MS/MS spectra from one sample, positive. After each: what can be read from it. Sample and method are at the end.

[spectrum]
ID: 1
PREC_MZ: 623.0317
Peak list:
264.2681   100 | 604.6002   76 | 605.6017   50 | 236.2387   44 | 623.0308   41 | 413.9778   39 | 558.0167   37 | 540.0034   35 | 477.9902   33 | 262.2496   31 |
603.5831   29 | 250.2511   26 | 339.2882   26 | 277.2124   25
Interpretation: Unassigned. RT 695 s.

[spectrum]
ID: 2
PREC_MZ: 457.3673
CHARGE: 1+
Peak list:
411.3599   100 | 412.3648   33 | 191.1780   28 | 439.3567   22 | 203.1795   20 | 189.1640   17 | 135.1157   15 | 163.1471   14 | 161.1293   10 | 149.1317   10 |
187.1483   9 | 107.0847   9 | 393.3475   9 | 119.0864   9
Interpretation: Ion C30H49O3+, likely [M+H]+ of C30H48O3; structure open. Estimated probability 0.97. RT 548 s.
Possible structures for C30H48O3 [M+H]+ (probability): Oleanolic acid, CC1(C)CCC2(C(=O)O)CCC3(C)C(=CCC4C5(C)CCC(O)C(C)(C)C5CCC43C)C2C1, p=0.14; Ursolic acid, CC1CCC2(C(=O)O)CCC3(C)C(=CCC4C5(C)CCC(O)C(C)(C)C5CCC43C)C2C1C, p=0.06; 28-oxoallobetulin, CC1(C)CCC23CCC4(C)C(CCC5C6(C)CCC(O)C(C)(C)C6CCC54C)C2C1OC3=O, p=0.04; something else, p=0.76
Assigned peaks: m/z 439.3567 C30H47O2+ (H2O lost); m/z 411.3599 C29H47O+ (CH2O2 lost); m/z 203.1795 C15H23+; m/z 191.1780 C14H23+; m/z 189.1640 C14H21+; m/z 187.1483 C14H19+; m/z 163.1471 C12H19+; m/z 149.1317 C11H17+; m/z 135.1157 C10H15+; m/z 119.0864 C9H11+; m/z 107.0847 C8H11+

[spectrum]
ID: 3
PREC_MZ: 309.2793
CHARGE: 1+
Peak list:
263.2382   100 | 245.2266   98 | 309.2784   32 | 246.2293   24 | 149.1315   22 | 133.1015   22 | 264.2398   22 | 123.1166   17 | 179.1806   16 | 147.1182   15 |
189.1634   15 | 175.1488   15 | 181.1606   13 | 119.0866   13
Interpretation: Ion C20H37O2+, likely [M+H]+ of C20H36O2; structure open. Class: Fatty Acyls. Estimated probability 0.94. RT 675 s.
Assigned peaks: m/z 309.2784 precursor; m/z 263.2382 C18H31O+ (C2H6O lost); m/z 245.2266 C18H29+ (C2H8O2 lost); m/z 149.1315 C11H17+; m/z 133.1015 C10H13+; m/z 123.1166 C9H15+

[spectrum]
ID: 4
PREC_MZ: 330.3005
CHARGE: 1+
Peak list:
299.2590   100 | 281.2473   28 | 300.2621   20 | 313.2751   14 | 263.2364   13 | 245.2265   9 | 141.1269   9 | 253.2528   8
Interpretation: Ion C19H40NO3+, likely [M+NH4]+ of C19H36O3; structure open. Estimated probability 0.97. RT 589 s.
Possible structures for C19H36O3 [M+NH4]+ (probability): Methyl 10-oxooctadecanoate, CCCCCCCCC(=O)CCCCCCCCC(=O)OC, p=0.26; Methyl 12-oxooctadecanoate, CCCCCCC(=O)CCCCCCCCCCC(=O)OC, p=0.05; Methyl 9-oxooctadecanoate, CCCCCCCCCC(=O)CCCCCCCC(=O)OC, p=0.03; something else, p=0.66
Assigned peaks: m/z 313.2751 C19H37O3+ (NH3 lost); m/z 299.2590 C18H35O3+ (CH5N lost); m/z 281.2473 C18H33O2+ (CH7NO lost); m/z 263.2364 C18H31O+ (CH9NO2 lost); m/z 253.2528 C17H33O+ (C2H7NO2 lost); m/z 245.2265 C18H29+ (CH11NO3 lost); m/z 141.1269 C9H17O+

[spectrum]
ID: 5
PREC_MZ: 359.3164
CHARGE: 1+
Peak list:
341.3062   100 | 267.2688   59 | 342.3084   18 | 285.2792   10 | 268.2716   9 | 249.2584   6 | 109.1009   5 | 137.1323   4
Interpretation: Composition C21H43O4+; not identified further. Estimated probability 1.00. RT 616 s.
Assigned peaks: m/z 341.3062 C21H41O3+ (H2O lost); m/z 285.2792 C18H37O2+ (C3H6O2 lost); m/z 267.2688 C18H35O+ (C3H8O3 lost); m/z 249.2584 C18H33+; m/z 137.1323 C10H17+; m/z 109.1009 C8H13+

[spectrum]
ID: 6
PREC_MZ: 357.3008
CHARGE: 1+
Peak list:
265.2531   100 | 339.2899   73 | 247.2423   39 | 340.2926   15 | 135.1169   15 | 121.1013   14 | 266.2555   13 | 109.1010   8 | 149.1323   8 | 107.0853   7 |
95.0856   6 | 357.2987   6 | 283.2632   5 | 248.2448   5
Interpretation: MG 18:1, C21H40O4, [M+H]+ (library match). (monoacylglycerol). RT 560 s.
Assigned peaks: m/z 357.2987 precursor; m/z 339.2899 C21H39O3+ (H2O lost); m/z 283.2632 C18H35O2+ (C3H6O2 lost); m/z 265.2531 C18H33O+ (C3H8O3 lost); m/z 247.2423 C18H31+; m/z 149.1323 C11H17+; m/z 135.1169 C10H15+; m/z 121.1013 C9H13+; m/z 109.1010 C8H13+; m/z 107.0853 C8H11+; m/z 95.0856 C7H11+

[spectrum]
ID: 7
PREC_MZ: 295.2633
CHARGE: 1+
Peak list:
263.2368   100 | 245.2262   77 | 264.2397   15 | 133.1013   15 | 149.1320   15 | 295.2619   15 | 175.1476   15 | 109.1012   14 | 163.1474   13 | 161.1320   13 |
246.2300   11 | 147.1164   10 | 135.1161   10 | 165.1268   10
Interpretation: Composition C19H35O2+; not identified further. Estimated probability 1.00. RT 652 s.
Assigned peaks: m/z 295.2619 precursor; m/z 263.2368 C18H31O+ (CH4O lost); m/z 245.2262 C18H29+ (CH6O2 lost); m/z 165.1268 C11H17O+; m/z 163.1474 C12H19+; m/z 161.1320 C12H17+; m/z 149.1320 C11H17+; m/z 147.1164 C11H15+; m/z 135.1161 C10H15+; m/z 133.1013 C10H13+; m/z 109.1012 C8H13+

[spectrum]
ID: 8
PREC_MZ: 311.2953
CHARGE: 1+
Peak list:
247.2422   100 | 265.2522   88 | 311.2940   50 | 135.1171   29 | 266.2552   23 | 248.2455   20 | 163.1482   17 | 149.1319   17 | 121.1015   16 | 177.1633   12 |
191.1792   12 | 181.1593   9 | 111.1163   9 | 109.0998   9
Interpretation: Ion C20H39O2+, likely [M+H]+ of C20H38O2; structure open. Class: Fatty Acyls. Estimated probability 0.96. RT 600 s.
Assigned peaks: m/z 311.2940 precursor; m/z 265.2522 C18H33O+ (C2H6O lost); m/z 247.2422 C18H31+ (C2H8O2 lost); m/z 181.1593 C12H21O+; m/z 163.1482 C12H19+; m/z 149.1319 C11H17+; m/z 135.1171 C10H15+; m/z 121.1015 C9H13+; m/z 111.1163 C8H15+

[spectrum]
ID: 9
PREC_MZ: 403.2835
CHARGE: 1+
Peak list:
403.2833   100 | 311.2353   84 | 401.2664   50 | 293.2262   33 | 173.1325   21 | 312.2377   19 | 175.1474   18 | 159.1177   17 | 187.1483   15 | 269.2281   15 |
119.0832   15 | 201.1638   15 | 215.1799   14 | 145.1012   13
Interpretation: Composition C25H39O4+; not identified further. Estimated probability 0.96. RT 515 s.
Assigned peaks: m/z 403.2833 precursor; m/z 311.2353 C22H31O+ (C3H8O3 lost); m/z 293.2262 C22H29+; m/z 215.1799 C16H23+; m/z 201.1638 C15H21+; m/z 187.1483 C14H19+; m/z 175.1474 C13H19+; m/z 173.1325 C13H17+; m/z 145.1012 C11H13+

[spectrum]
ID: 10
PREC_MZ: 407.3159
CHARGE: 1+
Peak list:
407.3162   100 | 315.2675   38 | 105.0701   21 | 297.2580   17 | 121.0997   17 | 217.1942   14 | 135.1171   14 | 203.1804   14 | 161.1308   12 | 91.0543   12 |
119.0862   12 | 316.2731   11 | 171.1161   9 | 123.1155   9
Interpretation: Composition C25H43O4+; not identified further. Estimated probability 1.00. RT 570 s.
Assigned peaks: m/z 407.3162 precursor; m/z 315.2675 C22H35O+ (C3H8O3 lost); m/z 297.2580 C22H33+; m/z 217.1942 C16H25+; m/z 203.1804 C15H23+; m/z 171.1161 C13H15+; m/z 135.1171 C10H15+; m/z 119.0862 C9H11+; m/z 105.0701 C8H9+; m/z 91.0543 C7H7+

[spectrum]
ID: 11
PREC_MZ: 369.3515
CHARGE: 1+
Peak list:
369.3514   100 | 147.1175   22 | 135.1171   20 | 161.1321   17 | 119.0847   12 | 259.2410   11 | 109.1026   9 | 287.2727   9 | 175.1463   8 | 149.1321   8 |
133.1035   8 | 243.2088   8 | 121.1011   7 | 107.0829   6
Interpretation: Composition C27H45+; not identified further. Class: Steroids and steroid derivatives. Estimated probability 0.99. RT 785 s.
Assigned peaks: m/z 369.3514 precursor; m/z 287.2727 C21H35+ (C6H10 lost); m/z 259.2410 C19H31+; m/z 161.1321 C12H17+; m/z 149.1321 C11H17+; m/z 147.1175 C11H15+; m/z 135.1171 C10H15+; m/z 121.1011 C9H13+; m/z 119.0847 C9H11+

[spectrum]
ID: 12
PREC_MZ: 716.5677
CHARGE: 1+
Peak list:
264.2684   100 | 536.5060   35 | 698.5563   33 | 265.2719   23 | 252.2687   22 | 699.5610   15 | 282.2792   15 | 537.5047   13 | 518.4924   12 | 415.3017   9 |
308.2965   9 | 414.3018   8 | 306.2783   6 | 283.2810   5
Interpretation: Ion C40H78NO9+, likely [M+H]+ of C40H77NO9; structure open. Class: Sphingolipids. Estimated probability 0.97. RT 714 s.
Assigned peaks: m/z 698.5563 C40H76NO8+ (H2O lost); m/z 537.5047 C38H65O+; m/z 536.5060 C34H66NO3+; m/z 518.4924 C34H64NO2+; m/z 306.2783 C20H36NO+; m/z 282.2792 C18H36NO+; m/z 264.2684 C18H34N+; m/z 252.2687 C17H34N+

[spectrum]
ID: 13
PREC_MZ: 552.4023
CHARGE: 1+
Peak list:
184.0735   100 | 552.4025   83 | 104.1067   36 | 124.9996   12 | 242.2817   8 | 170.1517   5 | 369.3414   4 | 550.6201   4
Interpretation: lysophosphatidylcholine; LPC 20:0; C28H58NO7P; [M+H]+. RT 542 s.
Assigned peaks: m/z 552.4025 precursor; m/z 184.0735 C5H15NO4P+; m/z 124.9996 C2H6O4P+; m/z 104.1067 C5H14NO+

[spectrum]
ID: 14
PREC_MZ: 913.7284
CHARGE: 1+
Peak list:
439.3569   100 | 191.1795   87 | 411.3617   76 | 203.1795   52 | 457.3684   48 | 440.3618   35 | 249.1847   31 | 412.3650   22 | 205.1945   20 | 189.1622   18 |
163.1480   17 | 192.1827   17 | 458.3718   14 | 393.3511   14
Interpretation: Composition C60H97O6+; not identified further. Estimated probability 0.96. RT 550 s.
Assigned peaks: m/z 457.3684 C30H49O3+; m/z 439.3569 C30H47O2+; m/z 411.3617 C29H47O+; m/z 393.3511 C29H45+; m/z 249.1847 C16H25O2+; m/z 205.1945 C15H25+; m/z 203.1795 C15H23+; m/z 191.1795 C14H23+; m/z 163.1480 C12H19+

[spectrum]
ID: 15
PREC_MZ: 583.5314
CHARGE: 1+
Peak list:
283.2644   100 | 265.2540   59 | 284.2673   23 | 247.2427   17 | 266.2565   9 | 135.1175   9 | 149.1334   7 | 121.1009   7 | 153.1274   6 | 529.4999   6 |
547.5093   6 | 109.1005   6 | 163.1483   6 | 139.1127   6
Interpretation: Ion C36H71O5+, likely [M+H]+ of C36H70O5; structure open. Class: Fatty Acyls. Estimated probability 0.97. RT 784 s.
Possible structures for C36H70O5 [M+H]+ (probability): 12-(12-hydroxyoctadecanoyloxy)octadecanoic acid, CCCCCCC(O)CCCCCCCCCCC(=O)OC(CCCCCC)CCCCCCCCCCC(=O)O, p=0.13; 12-(7-hydroxyoctadecanoyloxy)octadecanoic acid, CCCCCCCCCCCC(O)CCCCCC(=O)OC(CCCCCC)CCCCCCCCCCC(=O)O, p=0.06; something else, p=0.81
Assigned peaks: m/z 547.5093 C36H67O3+ (2 H2O lost); m/z 529.4999 C36H65O2+ (3 H2O lost); m/z 283.2644 C18H35O2+; m/z 247.2427 C18H31+; m/z 163.1483 C12H19+; m/z 153.1274 C10H17O+; m/z 135.1175 C10H15+; m/z 121.1009 C9H13+; m/z 109.1005 C8H13+

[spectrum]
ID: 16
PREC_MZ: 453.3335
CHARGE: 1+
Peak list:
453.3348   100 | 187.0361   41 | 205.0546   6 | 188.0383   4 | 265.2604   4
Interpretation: Composition C28H46NaO3+; not identified further. This ion alone may not settle the call. Estimated probability 0.95. RT 746 s.
Assigned peaks: m/z 453.3348 precursor; m/z 187.0361 C9H8NaO3+

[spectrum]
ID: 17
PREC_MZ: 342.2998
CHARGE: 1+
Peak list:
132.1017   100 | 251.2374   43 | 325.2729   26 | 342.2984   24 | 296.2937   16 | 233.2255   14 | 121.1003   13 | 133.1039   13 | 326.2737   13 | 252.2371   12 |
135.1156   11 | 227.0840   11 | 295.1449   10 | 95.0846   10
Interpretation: Composition C20H40NO3+; not identified further. Estimated probability 0.98. RT 535 s.
Assigned peaks: m/z 342.2984 precursor; m/z 325.2729 C20H37O3+ (NH3 lost); m/z 296.2937 C19H38NO+ (CH2O2 lost); m/z 251.2374 C17H31O+ (C3H9NO2 lost); m/z 233.2255 C17H29+; m/z 135.1156 C10H15+; m/z 132.1017 C6H14NO2+; m/z 121.1003 C9H13+; m/z 95.0846 C7H11+

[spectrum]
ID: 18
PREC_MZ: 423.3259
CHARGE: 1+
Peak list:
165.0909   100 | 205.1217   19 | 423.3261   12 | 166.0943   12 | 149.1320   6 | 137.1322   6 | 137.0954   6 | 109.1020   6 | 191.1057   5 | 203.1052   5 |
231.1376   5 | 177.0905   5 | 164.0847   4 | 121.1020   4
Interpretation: Composition C29H43O2+; not identified further. Class: Prenol lipids. Estimated probability 1.00. RT 699 s.
Possible structures (probability): Vatiquinone, CC(C)=CCCC(C)=CCCC(C)=CCCC(C)(O)CCC1=C(C)C(=O)C(C)=C(C)C1=O as [M+H-H2O]+, p=0.30; CC(C)=CCCC(C)=CC=CC(C)=CCCC1(C)CCc2c(C)c(O)c(C)c(C)c2O1 as [M+H]+, p=0.10; something else, p=0.60
Assigned peaks: m/z 423.3261 precursor; m/z 231.1376 C15H19O2+; m/z 205.1217 C13H17O2+; m/z 203.1052 C13H15O2+; m/z 191.1057 C12H15O2+; m/z 177.0905 C11H13O2+; m/z 165.0909 C10H13O2+; m/z 149.1320 C11H17+; m/z 137.1322 C10H17+; m/z 137.0954 C9H13O+; m/z 109.1020 C8H13+

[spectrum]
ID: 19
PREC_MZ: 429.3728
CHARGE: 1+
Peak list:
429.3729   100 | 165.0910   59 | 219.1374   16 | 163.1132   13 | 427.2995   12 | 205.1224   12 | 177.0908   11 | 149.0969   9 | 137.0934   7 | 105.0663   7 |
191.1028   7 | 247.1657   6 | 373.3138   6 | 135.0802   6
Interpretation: Composition C29H49O2+; not identified further. Estimated probability 0.99. RT 734 s.
Assigned peaks: m/z 429.3729 precursor; m/z 219.1374 C14H19O2+; m/z 205.1224 C13H17O2+; m/z 177.0908 C11H13O2+; m/z 165.0910 C10H13O2+; m/z 149.0969 C10H13O+; m/z 135.0802 C9H11O+

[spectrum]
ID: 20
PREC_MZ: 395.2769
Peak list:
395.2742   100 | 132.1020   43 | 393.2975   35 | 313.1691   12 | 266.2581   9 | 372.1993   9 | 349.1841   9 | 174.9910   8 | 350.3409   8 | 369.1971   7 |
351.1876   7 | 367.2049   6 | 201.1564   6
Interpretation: Unassigned. RT 603 s.

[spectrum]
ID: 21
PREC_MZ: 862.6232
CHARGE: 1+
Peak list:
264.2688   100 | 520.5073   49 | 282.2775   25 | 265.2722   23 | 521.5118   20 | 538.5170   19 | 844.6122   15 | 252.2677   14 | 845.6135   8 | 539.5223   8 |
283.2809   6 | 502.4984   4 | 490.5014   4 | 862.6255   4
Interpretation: C46H87NO13, seen as [M+H]+: Hex2Cer 18:1;O2/16:0. (dihexosylceramide). RT 697 s.
Assigned peaks: m/z 862.6255 precursor; m/z 844.6122 C46H86NO12+ (H2O lost); m/z 538.5170 C34H68NO3+; m/z 520.5073 C34H66NO2+; m/z 502.4984 C34H64NO+; m/z 282.2775 C18H36NO+; m/z 264.2688 C18H34N+; m/z 252.2677 C17H34N+

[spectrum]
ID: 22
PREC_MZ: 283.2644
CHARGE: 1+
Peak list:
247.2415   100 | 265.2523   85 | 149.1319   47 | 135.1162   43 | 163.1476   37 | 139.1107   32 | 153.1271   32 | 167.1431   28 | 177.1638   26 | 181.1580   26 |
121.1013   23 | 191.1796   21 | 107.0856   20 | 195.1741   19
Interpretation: Composition C18H35O2+; not identified further. Estimated probability 1.00. RT 608 s.
Assigned peaks: m/z 265.2523 C18H33O+ (H2O lost); m/z 247.2415 C18H31+ (2 H2O lost); m/z 195.1741 C13H23O+ (C5H12O lost); m/z 181.1580 C12H21O+; m/z 167.1431 C11H19O+; m/z 153.1271 C10H17O+; m/z 149.1319 C11H17+; m/z 139.1107 C9H15O+; m/z 135.1162 C10H15+; m/z 121.1013 C9H13+; m/z 107.0856 C8H11+

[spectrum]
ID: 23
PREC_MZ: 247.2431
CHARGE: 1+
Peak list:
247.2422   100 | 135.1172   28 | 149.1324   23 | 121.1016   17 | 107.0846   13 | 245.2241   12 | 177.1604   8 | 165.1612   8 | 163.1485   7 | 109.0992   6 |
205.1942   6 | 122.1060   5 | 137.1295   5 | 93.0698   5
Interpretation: Composition C18H31+; not identified further. Estimated probability 1.00. RT 575 s.
Assigned peaks: m/z 247.2422 precursor; m/z 205.1942 C15H25+ (C3H6 lost); m/z 163.1485 C12H19+ (C6H12 lost); m/z 149.1324 C11H17+ (C7H14 lost); m/z 135.1172 C10H15+; m/z 121.1016 C9H13+; m/z 107.0846 C8H11+; m/z 93.0698 C7H9+

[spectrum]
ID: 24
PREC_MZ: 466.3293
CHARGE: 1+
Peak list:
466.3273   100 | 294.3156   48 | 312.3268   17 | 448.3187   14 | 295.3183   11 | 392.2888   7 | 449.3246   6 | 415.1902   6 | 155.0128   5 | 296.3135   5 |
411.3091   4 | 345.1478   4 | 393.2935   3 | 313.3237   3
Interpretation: Ion C23H49NO6P+, likely [M+H]+ of C23H48NO6P; structure open. Class: Glycerophospholipids. Estimated probability 0.95. RT 490 s.
Possible structures for C23H48NO6P [M+H]+ (probability): CCCCCCCCC=CCCCCCCCCNCCOP(=O)(O)OCC(O)CO (in silico), p=0.09; something else, p=0.91
Assigned peaks: m/z 466.3273 precursor; m/z 448.3187 C23H47NO5P+ (H2O lost); m/z 312.3268 C20H42NO+; m/z 294.3156 C20H40N+

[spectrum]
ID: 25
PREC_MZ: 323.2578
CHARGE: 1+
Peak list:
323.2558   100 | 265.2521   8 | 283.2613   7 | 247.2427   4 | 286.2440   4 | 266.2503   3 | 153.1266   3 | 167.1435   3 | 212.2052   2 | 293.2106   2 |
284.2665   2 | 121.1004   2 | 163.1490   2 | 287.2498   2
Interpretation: Composition C20H35O3+; not identified further. Estimated probability 0.93. RT 488 s.
Assigned peaks: m/z 323.2558 precursor; m/z 293.2106 C18H29O3+ (C2H6 lost); m/z 265.2521 C18H33O+ (C2H2O2 lost); m/z 247.2427 C18H31+ (C2H4O3 lost); m/z 167.1435 C11H19O+; m/z 153.1266 C10H17O+; m/z 121.1004 C9H13+

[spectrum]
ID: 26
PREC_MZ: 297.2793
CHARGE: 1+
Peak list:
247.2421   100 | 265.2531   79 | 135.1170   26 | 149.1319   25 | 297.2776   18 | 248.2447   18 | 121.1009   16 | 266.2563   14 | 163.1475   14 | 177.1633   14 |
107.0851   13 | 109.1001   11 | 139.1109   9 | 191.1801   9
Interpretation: Composition C19H37O2+; not identified further. Estimated probability 1.00. RT 689 s.
Assigned peaks: m/z 297.2776 precursor; m/z 265.2531 C18H33O+ (CH4O lost); m/z 247.2421 C18H31+ (CH6O2 lost); m/z 163.1475 C12H19+; m/z 149.1319 C11H17+; m/z 139.1109 C9H15O+; m/z 135.1170 C10H15+; m/z 121.1009 C9H13+; m/z 109.1001 C8H13+; m/z 107.0851 C8H11+

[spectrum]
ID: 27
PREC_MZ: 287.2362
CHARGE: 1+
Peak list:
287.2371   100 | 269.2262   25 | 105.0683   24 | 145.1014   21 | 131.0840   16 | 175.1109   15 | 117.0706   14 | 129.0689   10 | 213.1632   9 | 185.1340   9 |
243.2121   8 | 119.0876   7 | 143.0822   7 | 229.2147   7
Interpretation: Composition C20H31O+; not identified further. Estimated probability 1.00. RT 562 s.
Assigned peaks: m/z 287.2371 precursor; m/z 269.2262 C20H29+ (H2O lost); m/z 213.1632 C16H21+ (C4H10O lost); m/z 175.1109 C12H15O+; m/z 145.1014 C11H13+; m/z 129.0689 C10H9+; m/z 117.0706 C9H9+

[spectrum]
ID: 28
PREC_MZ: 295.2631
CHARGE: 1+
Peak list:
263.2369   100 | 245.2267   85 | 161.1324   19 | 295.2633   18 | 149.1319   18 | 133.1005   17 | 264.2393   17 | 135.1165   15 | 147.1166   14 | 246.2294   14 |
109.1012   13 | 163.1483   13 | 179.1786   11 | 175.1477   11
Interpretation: Composition C19H35O2+; not identified further. Class: Fatty Acyls. Estimated probability 1.00. RT 652 s.
Assigned peaks: m/z 295.2633 precursor; m/z 263.2369 C18H31O+ (CH4O lost); m/z 245.2267 C18H29+ (CH6O2 lost); m/z 179.1786 C13H23+; m/z 163.1483 C12H19+; m/z 161.1324 C12H17+; m/z 149.1319 C11H17+; m/z 147.1166 C11H15+; m/z 135.1165 C10H15+; m/z 133.1005 C10H13+; m/z 109.1012 C8H13+

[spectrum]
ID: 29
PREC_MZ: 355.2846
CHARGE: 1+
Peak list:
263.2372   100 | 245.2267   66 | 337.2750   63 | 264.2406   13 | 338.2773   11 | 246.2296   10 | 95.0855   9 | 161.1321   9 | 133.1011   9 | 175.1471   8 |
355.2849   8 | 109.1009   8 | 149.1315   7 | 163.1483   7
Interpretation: Ion C21H39O4+, likely [M+H]+ of C21H38O4; structure open. Class: Fatty Acyls. Estimated probability 0.96. RT 518 s.
Assigned peaks: m/z 355.2849 precursor; m/z 337.2750 C21H37O3+ (H2O lost); m/z 263.2372 C18H31O+ (C3H8O3 lost); m/z 245.2267 C18H29+; m/z 175.1471 C13H19+; m/z 163.1483 C12H19+; m/z 161.1321 C12H17+; m/z 149.1315 C11H17+; m/z 133.1011 C10H13+; m/z 109.1009 C8H13+; m/z 95.0855 C7H11+

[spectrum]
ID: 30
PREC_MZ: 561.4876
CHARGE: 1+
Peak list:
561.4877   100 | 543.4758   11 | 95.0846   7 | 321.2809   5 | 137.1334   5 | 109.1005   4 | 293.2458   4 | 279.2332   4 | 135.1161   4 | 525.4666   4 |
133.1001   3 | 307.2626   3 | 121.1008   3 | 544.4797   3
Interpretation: Composition C36H65O4+; not identified further. Estimated probability 0.95. RT 576 s.
Assigned peaks: m/z 561.4877 precursor; m/z 543.4758 C36H63O3+ (H2O lost); m/z 525.4666 C36H61O2+ (2 H2O lost); m/z 307.2626 C20H35O2+; m/z 293.2458 C19H33O2+; m/z 279.2332 C18H31O2+; m/z 135.1161 C10H15+; m/z 133.1001 C10H13+; m/z 121.1008 C9H13+; m/z 109.1005 C8H13+; m/z 95.0846 C7H11+

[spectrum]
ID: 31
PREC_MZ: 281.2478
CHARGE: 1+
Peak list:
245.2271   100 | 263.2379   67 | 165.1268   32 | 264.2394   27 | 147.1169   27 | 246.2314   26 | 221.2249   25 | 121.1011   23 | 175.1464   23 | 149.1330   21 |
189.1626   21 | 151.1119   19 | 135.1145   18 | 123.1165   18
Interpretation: Composition C18H33O2+; not identified further. Class: Fatty Acyls. Estimated probability 1.00. RT 572 s.
Assigned peaks: m/z 263.2379 C18H31O+ (H2O lost); m/z 245.2271 C18H29+ (2 H2O lost); m/z 221.2249 C16H29+ (C2H4O2 lost); m/z 165.1268 C11H17O+; m/z 151.1119 C10H15O+; m/z 149.1330 C11H17+; m/z 147.1169 C11H15+; m/z 123.1165 C9H15+; m/z 121.1011 C9H13+

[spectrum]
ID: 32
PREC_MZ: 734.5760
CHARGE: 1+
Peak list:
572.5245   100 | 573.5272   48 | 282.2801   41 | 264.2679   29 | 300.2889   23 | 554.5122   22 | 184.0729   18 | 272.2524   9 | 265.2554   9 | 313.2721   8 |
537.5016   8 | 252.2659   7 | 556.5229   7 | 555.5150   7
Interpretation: Ion C40H80NO10+, likely [M+H]+ of C40H79NO10; structure open. Class: Sphingolipids. Estimated probability 0.98. RT 682 s.
Assigned peaks: m/z 572.5245 C34H70NO5+; m/z 554.5122 C34H68NO4+; m/z 537.5016 C38H65O+; m/z 313.2721 C19H37O3+; m/z 300.2889 C18H38NO2+; m/z 282.2801 C18H36NO+; m/z 264.2679 C18H34N+; m/z 184.0729 C9H12O4+•

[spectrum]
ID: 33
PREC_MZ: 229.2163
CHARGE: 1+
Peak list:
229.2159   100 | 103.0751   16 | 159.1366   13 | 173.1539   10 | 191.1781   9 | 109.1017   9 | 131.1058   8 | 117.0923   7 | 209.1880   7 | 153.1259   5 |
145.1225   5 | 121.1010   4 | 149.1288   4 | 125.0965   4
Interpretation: Ion C14H29O2+, likely [M+H]+ of C14H28O2; structure open. Class: Fatty Acyls. Estimated probability 0.98. RT 535 s.
Assigned peaks: m/z 229.2159 precursor; m/z 173.1539 C10H21O2+ (C4H8 lost); m/z 145.1225 C8H17O2+ (C6H12 lost); m/z 131.1058 C7H15O2+ (C7H14 lost); m/z 125.0965 C8H13O+; m/z 121.1010 C9H13+; m/z 109.1017 C8H13+; m/z 103.0751 C5H11O2+

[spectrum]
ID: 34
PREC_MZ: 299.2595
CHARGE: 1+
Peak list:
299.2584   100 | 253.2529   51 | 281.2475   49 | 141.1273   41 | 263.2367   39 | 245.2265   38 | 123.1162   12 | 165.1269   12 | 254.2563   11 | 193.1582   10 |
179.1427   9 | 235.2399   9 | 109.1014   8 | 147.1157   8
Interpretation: Composition C18H35O3+; not identified further. Estimated probability 1.00. RT 505 s.
Assigned peaks: m/z 299.2584 precursor; m/z 281.2475 C18H33O2+ (H2O lost); m/z 263.2367 C18H31O+ (2 H2O lost); m/z 253.2529 C17H33O+ (CH2O2 lost); m/z 245.2265 C18H29+ (3 H2O lost); m/z 147.1157 C11H15+; m/z 141.1273 C9H17O+; m/z 123.1162 C9H15+; m/z 109.1014 C8H13+

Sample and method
Sample origin: Homo sapiens
Mass spectrometer: maXis
Study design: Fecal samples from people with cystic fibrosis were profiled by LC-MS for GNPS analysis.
Material: feces
Clinical group: cystic fibrosis
Title: CF Fecal study
Accession: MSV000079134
